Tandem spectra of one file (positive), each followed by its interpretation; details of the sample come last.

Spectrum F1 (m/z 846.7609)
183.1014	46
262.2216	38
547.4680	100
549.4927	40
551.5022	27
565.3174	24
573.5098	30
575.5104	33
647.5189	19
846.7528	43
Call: The ion is C53H100NO6+. Likely class: Glycerolipids. Confidence 1.00. RT = 9.7 min.
Assigned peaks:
846.7528: C53H100NO6+ precursor
573.5098: C34H69O6+
551.5022: C35H67O4+
547.4680: C35H63O4+
183.1014: C10H15O3+

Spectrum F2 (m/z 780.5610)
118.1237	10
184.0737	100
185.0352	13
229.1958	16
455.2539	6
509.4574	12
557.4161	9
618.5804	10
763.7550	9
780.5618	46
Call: phosphatidylcholine; PC 36:5; C44H78NO8P; [M+H]+. RT = 8.5 min.
Assigned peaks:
780.5618: C44H79NO8P+ precursor
618.5804: C40H76NO3+
509.4574: C32H61O4+
455.2539: C24H40O6P+
229.1958: C17H25+
185.0352: C8H10O3P+
184.0737: C5H15NO4P+

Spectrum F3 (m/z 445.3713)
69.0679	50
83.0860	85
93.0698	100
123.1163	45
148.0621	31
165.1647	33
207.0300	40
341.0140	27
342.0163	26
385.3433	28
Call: The ion is C29H49O3+. Confidence 0.93. RT = 8.2 min.
Assigned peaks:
165.1647: C12H21+
123.1163: C9H15+
93.0698: C7H9+
83.0860: C6H11+

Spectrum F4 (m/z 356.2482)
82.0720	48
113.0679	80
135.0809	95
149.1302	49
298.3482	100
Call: No annotation. RT = 13.0 min

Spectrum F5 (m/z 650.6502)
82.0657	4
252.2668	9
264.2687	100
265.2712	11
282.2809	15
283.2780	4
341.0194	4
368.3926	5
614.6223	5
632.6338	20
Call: Head-group and chain ions give ceramide: Cer 18:1;O2/24:0, C42H83NO3, [M+H]+. Double-bond positions are not determined. RT = 7.4 min.
Assigned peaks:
632.6338: C42H82NO2+
614.6223: C42H80NO+
264.2687: C18H34N+
252.2668: C17H34N+

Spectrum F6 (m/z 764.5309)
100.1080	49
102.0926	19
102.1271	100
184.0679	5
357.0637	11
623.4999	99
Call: phosphatidylethanolamine; PE 38:6; C43H74NO8P; [M+H]+. RT = 8.4 min.
Assigned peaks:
102.1271: C6H16N+

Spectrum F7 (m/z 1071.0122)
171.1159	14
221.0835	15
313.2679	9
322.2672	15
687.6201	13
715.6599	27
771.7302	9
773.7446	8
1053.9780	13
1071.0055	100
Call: The ion is C69H132NO6+. Confidence 1.00. RT = 8.6 min.
Assigned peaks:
1071.0055: C69H132NO6+ precursor
1053.9780: C69H129O6+
715.6599: C47H87O4+
322.2672: C24H34+•
171.1159: C13H15+

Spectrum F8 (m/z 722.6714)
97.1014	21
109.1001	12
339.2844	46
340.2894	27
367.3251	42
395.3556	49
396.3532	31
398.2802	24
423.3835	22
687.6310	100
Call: The ion is C45H88NO5+. Likely class: Glycerolipids. Confidence 0.99. RT = 7.5 min.
Assigned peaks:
687.6310: C45H83O4+
423.3835: C27H51O3+
395.3556: C28H45N+•
367.3251: C26H41N+•
109.1001: C8H13+
97.1014: C7H13+

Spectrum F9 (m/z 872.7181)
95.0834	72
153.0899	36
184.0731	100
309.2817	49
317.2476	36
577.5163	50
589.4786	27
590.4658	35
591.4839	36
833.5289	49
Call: Lipid: PC 42:1 (C50H98NO8P, [M+H]+). RT = 7.5 min.
Assigned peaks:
577.5163: C37H69O4+
317.2476: C21H33O2+
184.0731: C5H15NO4P+
153.0899: C9H13O2+

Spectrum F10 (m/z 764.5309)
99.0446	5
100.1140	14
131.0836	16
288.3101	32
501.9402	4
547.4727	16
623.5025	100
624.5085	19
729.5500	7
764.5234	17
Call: [M+H]+ of PE 38:6, C43H74NO8P (rule-based lipid annotation). RT = 9.7 min.
Assigned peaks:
764.5234: C43H75NO8P+ precursor
623.5025: C41H67O4+
547.4727: C35H63O4+
99.0446: C5H7O2+

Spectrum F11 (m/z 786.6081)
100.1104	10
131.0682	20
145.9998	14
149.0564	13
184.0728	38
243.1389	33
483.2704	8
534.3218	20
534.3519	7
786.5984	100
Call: Fragments are those of a phosphatidylcholine. Mass fits PC 36:2, C44H84NO8P, as [M+H]+. Sum composition; the individual chains are not resolved. RT = 9.1 min.
Assigned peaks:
786.5984: C44H85NO8P+ precursor
534.3519: C27H53NO7P+
534.3218: C26H49NO8P+
243.1389: C16H19O2+
184.0728: C5H15NO4P+
145.9998: C4H5NO3P+

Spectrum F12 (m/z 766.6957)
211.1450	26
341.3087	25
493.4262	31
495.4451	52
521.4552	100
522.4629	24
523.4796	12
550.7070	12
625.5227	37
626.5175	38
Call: The ion is C47H92NO6+. Confidence 1.00. RT = 7.7 min.
Assigned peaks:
521.4552: C33H61O4+
493.4262: C31H57O4+
341.3087: C24H39N+•

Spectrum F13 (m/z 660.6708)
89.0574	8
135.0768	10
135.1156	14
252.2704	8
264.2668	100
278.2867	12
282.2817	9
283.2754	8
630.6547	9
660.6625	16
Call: Best ion formula, uncertain: C44H86NO2+. Likely class: Sphingolipids. Confidence 0.84. RT = 7.5 min.
Assigned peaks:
660.6625: C44H86NO2+ precursor
630.6547: C43H84NO+
264.2668: C18H34N+
135.1156: C10H15+

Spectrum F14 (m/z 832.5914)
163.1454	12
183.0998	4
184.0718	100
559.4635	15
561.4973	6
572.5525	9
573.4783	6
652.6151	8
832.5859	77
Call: Fragments are those of a phosphatidylcholine. Mass fits PC 40:7, C48H82NO8P, as [M+H]+. Only the total of carbons and double bonds is known. RT = 8.6 min.
Assigned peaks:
832.5859: C48H83NO8P+ precursor
561.4973: C33H70O4P+
184.0718: C9H12O4+•

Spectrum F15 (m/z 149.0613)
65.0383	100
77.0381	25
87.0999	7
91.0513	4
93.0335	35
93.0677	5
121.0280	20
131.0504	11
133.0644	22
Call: The ion is C9H9O2+. Confidence 1.00. RT = 11.3 min.
Assigned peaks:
121.0280: C7H5O2+
93.0335: C6H5O+
77.0381: C6H5+
65.0383: C5H5+

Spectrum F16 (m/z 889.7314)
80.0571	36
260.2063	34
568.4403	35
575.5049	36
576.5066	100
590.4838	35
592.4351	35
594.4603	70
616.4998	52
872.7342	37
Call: No annotation. RT = 7.3 min

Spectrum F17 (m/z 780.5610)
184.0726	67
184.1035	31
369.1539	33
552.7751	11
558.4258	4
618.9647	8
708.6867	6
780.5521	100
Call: [M+H]+ of PC 36:5, C44H78NO8P (rule-based lipid annotation). RT = 10.7 min.
Assigned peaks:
780.5521: C44H79NO8P+ precursor
558.4258: C31H61NO5P+
184.0726: C5H15NO4P+

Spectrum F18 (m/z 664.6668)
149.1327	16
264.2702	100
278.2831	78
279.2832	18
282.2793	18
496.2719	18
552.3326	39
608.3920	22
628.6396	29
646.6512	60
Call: Level 3: Cer 43:1;O2 | C43H85NO3 | [M+H]+. RT = 7.5 min.
Assigned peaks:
646.6512: C43H84NO2+
628.6396: C43H82NO+
282.2793: C18H36NO+
278.2831: C19H36N+
149.1327: C11H17+

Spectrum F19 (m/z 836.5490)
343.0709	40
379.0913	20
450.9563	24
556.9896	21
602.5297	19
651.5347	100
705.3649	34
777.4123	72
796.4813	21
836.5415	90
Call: Lipid: PS 40:6 (C46H78NO10P, [M+H]+). Sum composition; the individual chains are not resolved. RT = 14.0 min.
Assigned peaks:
836.5415: C46H79NO10P+ precursor
379.0913: C18H20O7P+
343.0709: C18H16O5P+

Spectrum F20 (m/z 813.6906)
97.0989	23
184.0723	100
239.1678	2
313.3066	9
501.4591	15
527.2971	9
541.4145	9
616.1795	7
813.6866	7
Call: Fragments are those of a sphingomyelin. Mass fits SM 42:2;O2, C47H93N2O6P, as [M+H]+. RT = 8.9 min.
Assigned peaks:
813.6866: C47H94N2O6P+ precursor
541.4145: C30H58N2O4P+
184.0723: C5H15NO4P+

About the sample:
Mass spectrometer: 6560 Q-TOF LC/MS
Study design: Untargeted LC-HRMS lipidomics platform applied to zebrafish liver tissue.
Run type: pooled QC
Data set: Lipidomics of zebrafish liver tissues
Repository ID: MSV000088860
